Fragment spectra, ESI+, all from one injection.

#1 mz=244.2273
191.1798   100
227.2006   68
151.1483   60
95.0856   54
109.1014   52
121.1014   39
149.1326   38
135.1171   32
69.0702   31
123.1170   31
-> The ion is C14H30NO2+. Elutes at 4.8 min.
Annotated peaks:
  69.0702 C5H9+
  95.0856 C7H11+
  109.1014 C8H13+
  121.1014 C9H13+
  123.1170 C9H15+
  149.1326 C11H17+ loss of C3H13NO2
  151.1483 C11H19+ loss of C3H11NO2
  191.1798 C14H23+ loss of 2 H2O + NH3
  227.2006 C14H27O2+ loss of NH3

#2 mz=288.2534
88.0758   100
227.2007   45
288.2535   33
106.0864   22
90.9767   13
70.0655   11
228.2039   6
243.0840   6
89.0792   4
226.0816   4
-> Level 3: C16H33NO3 | [M+H]+ | Lauryl diethanolamide or isomer | CCCCCCCCCCCC(=O)N(CCO)CCO Chain, branch and double-bond positions are not determined. Elutes at 4.4 min.
Annotated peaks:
  70.0655 C4H8N+
  88.0758 C4H10NO+
  106.0864 C4H12NO2+
  227.2007 C14H27O2+ loss of C2H7NO
  288.2535 precursor

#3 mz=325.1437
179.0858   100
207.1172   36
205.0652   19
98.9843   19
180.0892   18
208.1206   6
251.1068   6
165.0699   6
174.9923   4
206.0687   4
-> The ion is C20H21O4+. Elutes at 5.4 min.
Annotated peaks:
  165.0699 C13H9+
  179.0858 C14H11+
  205.0652 C15H9O+
  207.1172 C16H15+
  251.1068 C17H15O2+ loss of C3H6O2

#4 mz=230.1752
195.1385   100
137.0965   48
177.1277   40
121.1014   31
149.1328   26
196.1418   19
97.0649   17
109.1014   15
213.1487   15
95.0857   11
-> The ion is C12H24NO3+. Elutes at 3.3 min.
Annotated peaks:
  95.0857 C7H11+
  97.0649 C6H9O+
  109.1014 C8H13+
  121.1014 C9H13+
  137.0965 C9H13O+ loss of C3H11NO2
  149.1328 C11H17+ loss of CH7NO3
  177.1277 C12H17O+ loss of 2 H2O + NH3
  195.1385 C12H19O2+ loss of H2O + NH3
  213.1487 C12H21O3+ loss of NH3

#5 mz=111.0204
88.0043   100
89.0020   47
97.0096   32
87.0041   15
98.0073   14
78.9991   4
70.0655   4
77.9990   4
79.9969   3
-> No confident match or formula. Elutes at 3.7 min.

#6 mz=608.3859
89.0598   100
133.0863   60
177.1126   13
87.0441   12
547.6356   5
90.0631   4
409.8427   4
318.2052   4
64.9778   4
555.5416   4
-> Best structure, with high confidence: HO-PEG13-OH, OCCOCCOCCOCCOCCOCCOCCOCCOCCOCCOCCOCCOCCO (C26H54O14, [M+NH4]+). Elutes at 2.8 min.
Annotated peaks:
  87.0441 C4H7O2+
  89.0598 C4H9O2+
  133.0863 C6H13O3+
  177.1126 C8H17O4+
Ranked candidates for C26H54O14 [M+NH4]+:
  HO-PEG13-OH, OCCOCCOCCOCCOCCOCCOCCOCCOCCOCCOCCOCCOCCO (95%)
  none of these (5%)

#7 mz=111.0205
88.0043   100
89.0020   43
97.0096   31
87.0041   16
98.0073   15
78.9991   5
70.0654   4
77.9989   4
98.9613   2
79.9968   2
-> Unknown. Elutes at 3.5 min.

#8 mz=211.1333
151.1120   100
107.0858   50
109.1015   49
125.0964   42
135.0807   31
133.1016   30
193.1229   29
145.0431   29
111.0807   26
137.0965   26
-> The ion is C12H19O3+. Elutes at 3.2 min.
Annotated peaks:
  107.0858 C8H11+
  109.1015 C8H13+
  111.0807 C7H11O+
  125.0964 C8H13O+ loss of C4H6O2
  133.1016 C10H13+ loss of C2H6O3
  135.0807 C9H11O+ loss of C3H8O2
  137.0965 C9H13O+ loss of C3H6O2
  151.1120 C10H15O+ loss of C2H4O2
  193.1229 C12H17O2+ loss of H2O

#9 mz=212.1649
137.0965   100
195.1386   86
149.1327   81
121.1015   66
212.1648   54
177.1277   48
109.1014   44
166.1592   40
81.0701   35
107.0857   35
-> The ion is C12H22NO2+. Elutes at 3.5 min.
Annotated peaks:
  81.0701 C6H9+
  107.0857 C8H11+
  109.1014 C8H13+
  121.1015 C9H13+ loss of C3H9NO2
  137.0965 C9H13O+ loss of C3H9NO
  149.1327 C11H17+ loss of CH5NO2
  166.1592 C11H20N+ loss of CH2O2
  177.1277 C12H17O+ loss of H2O + NH3
  195.1386 C12H19O2+ loss of NH3
  212.1648 precursor

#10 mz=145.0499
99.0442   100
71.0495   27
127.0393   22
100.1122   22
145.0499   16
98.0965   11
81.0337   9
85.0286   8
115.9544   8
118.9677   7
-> The ion is C6H9O4+. Elutes at 0.3 min.
Annotated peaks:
  71.0495 C4H7O+ loss of C2H2O3
  81.0337 C5H5O+ loss of CH2O2 + H2O
  85.0286 C4H5O2+ loss of C2H4O2
  99.0442 C5H7O2+ loss of CH2O2
  127.0393 C6H7O3+ loss of H2O
  145.0499 precursor

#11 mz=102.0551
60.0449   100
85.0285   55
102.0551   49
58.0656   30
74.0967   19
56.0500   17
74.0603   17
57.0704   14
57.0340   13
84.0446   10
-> The ion is C4H8NO2+. Elutes at 0.1 min.
Annotated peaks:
  56.0500 C3H6N+ loss of CH2O2
  57.0340 C3H5O+ loss of CH3NO
  58.0656 C3H8N+ loss of CO2
  60.0449 C2H6NO+ loss of C2H2O
  74.0603 C3H8NO+ loss of CO
  84.0446 C4H6NO+ loss of H2O
  85.0285 C4H5O2+ loss of NH3
  102.0551 precursor

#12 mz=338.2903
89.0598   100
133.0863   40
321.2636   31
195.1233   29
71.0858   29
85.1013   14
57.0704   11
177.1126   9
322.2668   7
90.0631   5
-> Ion C17H40NO5+, likely [M+NH4]+ of C17H36O5; structure open. Elutes at 5.0 min.
Annotated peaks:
  57.0704 C4H9+
  71.0858 C5H11+
  85.1013 C6H13+
  195.1233 C8H19O5+
  321.2636 C17H37O5+ loss of NH3
Ranked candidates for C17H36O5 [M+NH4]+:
  2-[2-[2-(2-nonoxyethoxy)ethoxy]ethoxy]ethanol, CCCCCCCCCOCCOCCOCCOCCO (29%)
  2-[2-[2-[2-(7-methyloctoxy)ethoxy]ethoxy]ethoxy]ethanol, CC(C)CCCCCCOCCOCCOCCOCCO (18%)
  2-[2-[2-[2-(6-methyloctoxy)ethoxy]ethoxy]ethoxy]ethanol, CCC(C)CCCCCOCCOCCOCCOCCO (9%)
  none of these (44%)

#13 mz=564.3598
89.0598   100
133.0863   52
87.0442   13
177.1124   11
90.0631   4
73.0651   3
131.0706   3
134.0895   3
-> C24H50O13, [M+NH4]+: dodecaethylene glycol or an isomer (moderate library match). O(CCOCCOCCOCCO)CCOCCOCCOCCOCCOCCOCCOCCO. Elutes at 2.7 min.
Annotated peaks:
  73.0651 C4H9O+
  87.0442 C4H7O2+
  89.0598 C4H9O2+
  131.0706 C6H11O3+
  133.0863 C6H13O3+
  177.1124 C8H17O4+

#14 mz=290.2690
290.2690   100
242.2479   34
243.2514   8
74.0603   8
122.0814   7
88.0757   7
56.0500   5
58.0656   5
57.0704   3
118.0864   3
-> The ion is C16H36NO3+. Elutes at 4.3 min.
Annotated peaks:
  56.0500 C3H6N+
  57.0704 C4H9+
  58.0656 C3H8N+
  74.0603 C3H8NO+
  88.0757 C4H10NO+
  118.0864 C5H12NO2+
  122.0814 C4H12NO3+
  242.2479 C15H32NO+ loss of CH4O2
  290.2690 precursor

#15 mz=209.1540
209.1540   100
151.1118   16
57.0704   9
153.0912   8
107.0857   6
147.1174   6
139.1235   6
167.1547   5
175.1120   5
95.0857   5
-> The ion is C13H21O2+. Elutes at 3.7 min.
Annotated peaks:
  57.0704 C4H9+
  95.0857 C7H11+
  107.0857 C8H11+
  147.1174 C11H15+ loss of C2H6O2
  151.1118 C10H15O+ loss of C3H6O
  153.0912 C9H13O2+ loss of C4H8
  175.1120 C12H15O+ loss of CH6O
  209.1540 precursor

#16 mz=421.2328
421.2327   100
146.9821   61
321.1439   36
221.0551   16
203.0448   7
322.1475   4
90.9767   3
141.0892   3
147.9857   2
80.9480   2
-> Ion C18H39NaO7P+, likely [M+Na]+ of C18H39O7P; structure open. Elutes at 5.5 min.
Annotated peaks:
  141.0892 C6H14NaO2+
  146.9821 C2H5NaO4P+
  203.0448 C6H13NaO4P+
  221.0551 C6H15NaO5P+
  321.1439 C12H27NaO6P+
  421.2327 precursor
Ranked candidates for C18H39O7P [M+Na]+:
  Tri(butoxyethyl)phosphate, CCCCOCCOP(=O)(OCCOCCCC)OCCOCCCC (17%)
  none of these (83%)

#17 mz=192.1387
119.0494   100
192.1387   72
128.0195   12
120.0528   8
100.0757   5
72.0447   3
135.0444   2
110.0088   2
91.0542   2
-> The ion is C12H18NO+. Likely class: Benzene and substituted derivatives. Elutes at 3.9 min.
Annotated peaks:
  100.0757 C5H10NO+ loss of C7H8
  119.0494 C8H7O+ loss of C4H11N
  192.1387 precursor

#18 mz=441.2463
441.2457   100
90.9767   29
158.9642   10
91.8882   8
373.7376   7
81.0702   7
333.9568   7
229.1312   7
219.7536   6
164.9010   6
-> Not annotated. Elutes at 3.2 min.

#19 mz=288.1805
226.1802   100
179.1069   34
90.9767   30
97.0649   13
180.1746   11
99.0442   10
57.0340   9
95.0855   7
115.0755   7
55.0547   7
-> The ion is C14H26NO5+. Elutes at 3.8 min.
Annotated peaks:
  55.0547 C4H7+
  57.0340 C3H5O+
  95.0855 C7H11+
  97.0649 C6H9O+
  99.0442 C5H7O2+
  115.0755 C6H11O2+
  179.1069 C11H15O2+
  180.1746 C12H22N+
  226.1802 C13H24NO2+ loss of CH2O3

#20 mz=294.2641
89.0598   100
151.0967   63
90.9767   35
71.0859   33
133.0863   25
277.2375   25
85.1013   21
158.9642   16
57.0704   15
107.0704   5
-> Ion C15H36NO4+, likely [M+NH4]+ of C15H32O4; structure open. Elutes at 5.0 min.
Annotated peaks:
  57.0704 C4H9+
  71.0859 C5H11+
  85.1013 C6H13+
  107.0704 C4H11O3+
  151.0967 C6H15O4+
  277.2375 C15H33O4+ loss of NH3
Ranked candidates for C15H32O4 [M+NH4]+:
  2-[2-(2-nonoxyethoxy)ethoxy]ethanol, CCCCCCCCCOCCOCCOCCO (49%)
  2-[2-[2-(7-methyloctoxy)ethoxy]ethoxy]ethanol, CC(C)CCCCCCOCCOCCOCCO (4%)
  2-[2-[2-(6-methyloctoxy)ethoxy]ethoxy]ethanol, CCC(C)CCCCCOCCOCCOCCO (4%)
  none of these (43%)

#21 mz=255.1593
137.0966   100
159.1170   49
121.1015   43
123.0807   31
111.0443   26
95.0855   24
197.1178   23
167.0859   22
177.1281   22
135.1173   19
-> Ion C14H23O4+, likely [M+H]+ of C14H22O4; structure open. Elutes at 3.6 min.
Annotated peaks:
  95.0855 C7H11+
  111.0443 C6H7O2+
  121.1015 C9H13+
  123.0807 C8H11O+
  135.1173 C10H15+
  137.0966 C9H13O+
  159.1170 C12H15+ loss of C2H8O4
  167.0859 C13H11+ loss of CH12O4
  177.1281 C12H17O+ loss of C2H6O3
  197.1178 C11H17O3+ loss of C3H6O

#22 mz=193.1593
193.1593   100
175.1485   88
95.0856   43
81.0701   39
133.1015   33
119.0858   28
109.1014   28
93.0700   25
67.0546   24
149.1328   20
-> The ion is C13H21O+. May be an in-source fragment. Elutes at 4.2 min.
Annotated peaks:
  67.0546 C5H7+
  81.0701 C6H9+
  93.0700 C7H9+
  95.0856 C7H11+ loss of C6H10O
  109.1014 C8H13+ loss of C5H8O
  119.0858 C9H11+ loss of C4H10O
  133.1015 C10H13+ loss of C3H8O
  149.1328 C11H17+ loss of C2H4O
  175.1485 C13H19+ loss of H2O
  193.1593 precursor

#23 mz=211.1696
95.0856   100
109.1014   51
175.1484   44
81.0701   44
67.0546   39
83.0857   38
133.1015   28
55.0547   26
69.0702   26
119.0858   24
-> The ion is C13H23O2+. Elutes at 4.2 min.
Annotated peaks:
  55.0547 C4H7+
  67.0546 C5H7+
  69.0702 C5H9+
  81.0701 C6H9+
  83.0857 C6H11+
  95.0856 C7H11+
  109.1014 C8H13+
  133.1015 C10H13+ loss of C3H10O2
  175.1484 C13H19+ loss of 2 H2O

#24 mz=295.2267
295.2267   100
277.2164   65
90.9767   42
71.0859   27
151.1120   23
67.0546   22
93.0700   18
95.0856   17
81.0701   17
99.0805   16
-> The ion is C18H31O3+. Elutes at 4.4 min.
Annotated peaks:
  67.0546 C5H7+
  71.0859 C5H11+
  81.0701 C6H9+
  93.0700 C7H9+
  95.0856 C7H11+
  99.0805 C6H11O+
  151.1120 C10H15O+
  277.2164 C18H29O2+ loss of H2O
  295.2267 precursor

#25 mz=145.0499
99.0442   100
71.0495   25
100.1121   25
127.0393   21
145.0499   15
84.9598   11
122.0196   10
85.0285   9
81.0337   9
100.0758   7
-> The ion is C6H9O4+. Elutes at 1.3 min.
Annotated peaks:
  71.0495 C4H7O+ loss of C2H2O3
  81.0337 C5H5O+ loss of CH2O2 + H2O
  85.0285 C4H5O2+ loss of C2H4O2
  99.0442 C5H7O2+ loss of CH2O2
  127.0393 C6H7O3+ loss of H2O
  145.0499 precursor

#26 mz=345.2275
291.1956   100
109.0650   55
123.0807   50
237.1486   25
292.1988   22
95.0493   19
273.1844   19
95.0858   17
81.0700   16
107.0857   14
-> Ion C18H33O6+, likely [M+H]+ of C18H32O6; structure open. Elutes at 3.3 min.
Annotated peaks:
  81.0700 C6H9+
  95.0493 C6H7O+
  95.0858 C7H11+
  107.0857 C8H11+
  109.0650 C7H9O+
  123.0807 C8H11O+
  273.1844 C18H25O2+ loss of H8O4
  291.1956 C18H27O3+ loss of 3 H2O
Ranked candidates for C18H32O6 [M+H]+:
  delta14-9-PhytoF, CCC(O)C=CC(O)C1CC(O)C(CCCCCCCC(=O)O)O1 (8%)
  FA 18:2+4O, CCC(O)C1CC(O)C(C=CC(O)CCCCCCCC(=O)O)O1 (5%)
  delta14-10-PhytoF, CCC(O)C=CC1OC(C(O)CCCCCCCC(=O)O)CC1O (4%)
  none of these (83%)

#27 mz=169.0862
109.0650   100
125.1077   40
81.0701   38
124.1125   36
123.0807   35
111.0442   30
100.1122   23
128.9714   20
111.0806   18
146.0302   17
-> Ion C9H13O3+, likely [M+H]+ of C9H12O3; structure open. Elutes at 2.8 min.
Annotated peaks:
  81.0701 C6H9+ loss of C3H4O3
  109.0650 C7H9O+ loss of C2H4O2
  111.0442 C6H7O2+ loss of C3H6O
  111.0806 C7H11O+ loss of C2H2O2
  123.0807 C8H11O+ loss of CH2O2
Ranked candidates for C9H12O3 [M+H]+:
  3,5-dimethyl-5-(2-oxopropyl)furan-2-one, CC(=O)CC1(C)C=C(C)C(=O)O1 (10%)
  3-methyl-2-(3-oxobutyl)-2H-furan-5-one, CC(=O)CCC1OC(=O)C=C1C (9%)
  CC(=O)CCC1=C(C)COC1=O (in silico) (6%)
  none of these (75%)

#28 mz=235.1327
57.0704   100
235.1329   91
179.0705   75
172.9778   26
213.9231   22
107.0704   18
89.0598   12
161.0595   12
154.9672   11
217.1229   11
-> Ion C14H19O3+, likely [M+H]+ of C14H18O3; structure open. Elutes at 4.6 min.
Annotated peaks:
  57.0704 C4H9+
  107.0704 C4H11O3+
  161.0595 C10H9O2+ loss of C4H10O
  179.0705 C10H11O3+ loss of C4H8
  217.1229 C14H17O2+ loss of H2O
  235.1329 precursor

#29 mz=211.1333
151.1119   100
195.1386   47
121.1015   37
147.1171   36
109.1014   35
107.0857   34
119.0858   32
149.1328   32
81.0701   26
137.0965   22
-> The ion is C12H19O3+. Elutes at 3.6 min.
Annotated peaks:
  81.0701 C6H9+
  107.0857 C8H11+
  109.1014 C8H13+
  119.0858 C9H11+ loss of C3H8O3
  121.1015 C9H13+ loss of C3H6O3
  137.0965 C9H13O+ loss of C3H6O2
  147.1171 C11H15+ loss of CH2O2 + H2O
  149.1328 C11H17+ loss of CH2O3
  151.1119 C10H15O+ loss of C2H4O2

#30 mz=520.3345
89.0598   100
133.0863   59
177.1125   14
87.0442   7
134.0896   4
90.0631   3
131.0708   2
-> [M+NH4]+, C22H46O12, OCCOCCOCCOCCOCCOCCOCCOCCOCCOCCOCCO, undecaethylene glycol [level 2]. Elutes at 2.6 min.
Annotated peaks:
  87.0442 C4H7O2+
  89.0598 C4H9O2+
  131.0708 C6H11O3+
  133.0863 C6H13O3+
  177.1125 C8H17O4+

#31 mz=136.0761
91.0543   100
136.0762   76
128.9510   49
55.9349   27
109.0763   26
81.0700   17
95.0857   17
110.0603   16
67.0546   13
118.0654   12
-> The ion is C8H10NO+. Elutes at 0.3 min.
Annotated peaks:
  67.0546 C5H7+ loss of C3H3NO
  81.0700 C6H9+ loss of C2HNO
  91.0543 C7H7+ loss of CH3NO
  110.0603 C6H8NO+ loss of C2H2
  118.0654 C8H8N+ loss of H2O
  136.0762 precursor

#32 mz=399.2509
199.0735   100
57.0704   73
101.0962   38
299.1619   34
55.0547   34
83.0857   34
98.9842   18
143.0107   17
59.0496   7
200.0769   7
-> Best structure, with high confidence: Tri(butoxyethyl)phosphate, CCCCOCCOP(=O)(OCCOCCCC)OCCOCCCC (C18H39O7P, [M+H]+). Elutes at 5.5 min.
Annotated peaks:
  55.0547 C4H7+
  57.0704 C4H9+
  59.0496 C3H7O+
  83.0857 C6H11+
  98.9842 H4O4P+
  101.0962 C6H13O+
  143.0107 C2H8O5P+
  199.0735 C6H16O5P+
  299.1619 C12H28O6P+
Ranked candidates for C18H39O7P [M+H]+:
  Tri(butoxyethyl)phosphate, CCCCOCCOP(=O)(OCCOCCCC)OCCOCCCC (97%)
  none of these (3%)

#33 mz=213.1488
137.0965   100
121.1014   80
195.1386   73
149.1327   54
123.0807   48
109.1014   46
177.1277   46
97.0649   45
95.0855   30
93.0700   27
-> Ion C12H21O3+, likely [M+H]+ of C12H20O3; structure open. Elutes at 3.6 min.
Annotated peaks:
  93.0700 C7H9+
  95.0855 C7H11+
  97.0649 C6H9O+
  109.1014 C8H13+
  121.1014 C9H13+ loss of C3H8O3
  123.0807 C8H11O+ loss of C4H10O2
  137.0965 C9H13O+ loss of C3H8O2
  149.1327 C11H17+ loss of CH2O2 + H2O
  177.1277 C12H17O+ loss of 2 H2O
  195.1386 C12H19O2+ loss of H2O

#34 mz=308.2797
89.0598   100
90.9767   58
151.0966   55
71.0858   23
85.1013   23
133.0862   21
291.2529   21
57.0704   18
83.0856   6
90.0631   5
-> Ion C16H38NO4+, likely [M+NH4]+ of C16H34O4; structure open. Elutes at 5.4 min.
Annotated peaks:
  57.0704 C4H9+
  71.0858 C5H11+
  83.0856 C6H11+
  85.1013 C6H13+
  151.0966 C6H15O4+
  291.2529 C16H35O4+ loss of NH3
Ranked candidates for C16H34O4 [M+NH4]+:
  2-[2-(2-decoxyethoxy)ethoxy]ethanol, CCCCCCCCCCOCCOCCOCCO (49%)
  2-[2-[2-(8-methylnonoxy)ethoxy]ethoxy]ethanol, CC(C)CCCCCCCOCCOCCOCCO (14%)
  2-[2-[2-(3-methylnonoxy)ethoxy]ethoxy]ethanol, CCCCCCC(C)CCOCCOCCOCCO (6%)
  2-[2-[2-(7-methylnonoxy)ethoxy]ethoxy]ethanol, CCC(C)CCCCCCOCCOCCOCCO (4%)
  none of these (27%)

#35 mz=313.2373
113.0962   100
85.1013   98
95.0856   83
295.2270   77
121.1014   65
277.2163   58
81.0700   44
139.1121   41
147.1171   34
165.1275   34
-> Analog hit: FA 18:1;O2 | [M+H-H2O]+ | delta +15.9949 | +O. Ion formula C18H33O4+. Likely change: an extra oxygen (hydroxylated or oxidized form). Treat the relationship as a lead only. Elutes at 4.4 min.
Annotated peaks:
  81.0700 C6H9+
  85.1013 C6H13+
  95.0856 C7H11+
  113.0962 C7H13O+
  121.1014 C9H13+
  139.1121 C9H15O+
  147.1171 C11H15+
  165.1275 C11H17O+
  277.2163 C18H29O2+ loss of 2 H2O
  295.2270 C18H31O3+ loss of H2O

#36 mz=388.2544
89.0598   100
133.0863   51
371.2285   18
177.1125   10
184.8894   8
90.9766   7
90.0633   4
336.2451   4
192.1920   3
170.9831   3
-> Octaethylene glycol, OCCOCCOCCOCCOCCOCCOCCOCCO or a close isomer (C16H34O9, [M+NH4]+). Elutes at 2.4 min.
Annotated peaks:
  89.0598 C4H9O2+
  133.0863 C6H13O3+
  177.1125 C8H17O4+
  371.2285 C16H35O9+ loss of NH3
Ranked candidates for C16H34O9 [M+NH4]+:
  Octaethylene glycol, OCCOCCOCCOCCOCCOCCOCCOCCO (44%)
  none of these (56%)

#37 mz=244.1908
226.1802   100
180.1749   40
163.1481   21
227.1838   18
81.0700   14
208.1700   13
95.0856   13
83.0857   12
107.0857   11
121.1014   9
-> Ion C13H26NO3+, likely [M+H]+ of C13H25NO3; structure open. Elutes at 3.8 min.
Annotated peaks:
  81.0700 C6H9+
  83.0857 C6H11+
  95.0856 C7H11+
  107.0857 C8H11+
  121.1014 C9H13+
  163.1481 C12H19+ loss of CH7NO3
  180.1749 C12H22N+ loss of CH2O2 + H2O
  208.1700 C13H22NO+ loss of 2 H2O
  226.1802 C13H24NO2+ loss of H2O
Ranked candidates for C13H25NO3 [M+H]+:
  13-amino-13-oxotridecanoic acid, NC(=O)CCCCCCCCCCCC(=O)O (in silico) (21%)
  none of these (79%)

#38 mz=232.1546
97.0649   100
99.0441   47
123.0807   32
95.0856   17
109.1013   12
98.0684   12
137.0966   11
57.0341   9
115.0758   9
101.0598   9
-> The ion is C11H22NO4+. Elutes at 3.2 min.
Annotated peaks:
  57.0341 C3H5O+
  95.0856 C7H11+
  97.0649 C6H9O+
  99.0441 C5H7O2+
  101.0598 C5H9O2+
  109.1013 C8H13+
  115.0758 C6H11O2+
  123.0807 C8H11O+
  137.0966 C9H13O+ loss of C2H9NO3

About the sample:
Acquired on: Q Exactive
Study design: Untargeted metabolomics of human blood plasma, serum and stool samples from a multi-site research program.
Run type: blank
Study: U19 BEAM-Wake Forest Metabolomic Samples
Tags: Serum, Plasma, Fecal
